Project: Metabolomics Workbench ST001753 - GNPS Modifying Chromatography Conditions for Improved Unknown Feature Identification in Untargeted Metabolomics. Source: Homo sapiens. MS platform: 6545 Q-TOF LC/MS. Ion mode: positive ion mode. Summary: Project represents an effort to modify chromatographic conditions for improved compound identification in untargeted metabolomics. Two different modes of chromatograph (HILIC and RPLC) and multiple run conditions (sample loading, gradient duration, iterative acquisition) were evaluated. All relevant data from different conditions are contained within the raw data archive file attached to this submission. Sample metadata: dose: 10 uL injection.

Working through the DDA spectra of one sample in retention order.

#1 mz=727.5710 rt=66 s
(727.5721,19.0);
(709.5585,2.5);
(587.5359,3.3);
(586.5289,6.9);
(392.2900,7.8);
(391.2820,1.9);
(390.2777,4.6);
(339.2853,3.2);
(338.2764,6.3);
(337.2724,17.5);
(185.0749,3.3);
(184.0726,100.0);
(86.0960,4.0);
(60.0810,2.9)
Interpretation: Lipid: SM 36:3;O2 (C41H79N2O6P, [M+H]+).
Annotated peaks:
86.0960 C5H12N+
184.0726 C5H15NO4P+
337.2724 C21H37O3+
392.2900 C20H43NO4P+
586.5289 C35H73NO3P+
727.5721 C41H80N2O6P+ precursor

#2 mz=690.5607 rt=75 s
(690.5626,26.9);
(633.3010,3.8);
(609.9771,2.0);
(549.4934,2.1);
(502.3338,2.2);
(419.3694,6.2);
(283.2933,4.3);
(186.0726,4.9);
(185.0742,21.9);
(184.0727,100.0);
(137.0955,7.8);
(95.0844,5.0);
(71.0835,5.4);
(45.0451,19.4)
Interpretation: Unknown.

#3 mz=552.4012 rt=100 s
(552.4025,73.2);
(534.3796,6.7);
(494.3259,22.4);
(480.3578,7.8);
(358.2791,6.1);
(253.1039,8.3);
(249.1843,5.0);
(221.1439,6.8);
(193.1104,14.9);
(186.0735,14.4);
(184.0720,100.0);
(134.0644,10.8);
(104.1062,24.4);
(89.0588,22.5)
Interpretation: Lipid: LPC 20:0 (C28H58NO7P, [M+H]+).
Annotated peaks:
104.1062 C5H14NO+
184.0720 C5H15NO4P+
193.1104 C11H15NO2+•
249.1843 C16H25O2+
480.3578 C28H51NO3P+ (H8O4 lost)
494.3259 C24H49NO7P+ (C4H10 lost)
552.4025 C28H59NO7P+ precursor

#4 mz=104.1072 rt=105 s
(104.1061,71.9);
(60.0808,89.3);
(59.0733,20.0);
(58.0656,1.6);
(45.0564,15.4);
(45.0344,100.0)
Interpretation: Level 2: Choline | C5H14NO | [M]+ | C[N+](C)(C)CCO. (Organic nitrogen compounds > Organonitrogen compounds).
Annotated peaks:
45.0344 C2H5O+ (C3H9N lost)
58.0656 C3H8N+ dimethyliminium
60.0808 C3H10N+ protonated trimethylamine
104.1061 C5H14NO+ precursor

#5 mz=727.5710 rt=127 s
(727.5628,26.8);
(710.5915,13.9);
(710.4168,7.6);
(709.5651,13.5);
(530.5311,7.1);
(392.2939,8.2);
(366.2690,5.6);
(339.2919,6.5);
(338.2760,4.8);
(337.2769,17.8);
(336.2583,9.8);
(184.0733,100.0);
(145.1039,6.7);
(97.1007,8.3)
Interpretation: [M+H]+ of SM 36:3;O2, C41H79N2O6P (rule-based lipid annotation).
Annotated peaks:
97.1007 C7H13+
184.0733 C5H15NO4P+
530.5311 C36H68NO+
709.5651 C41H78N2O5P+ (H2O lost)
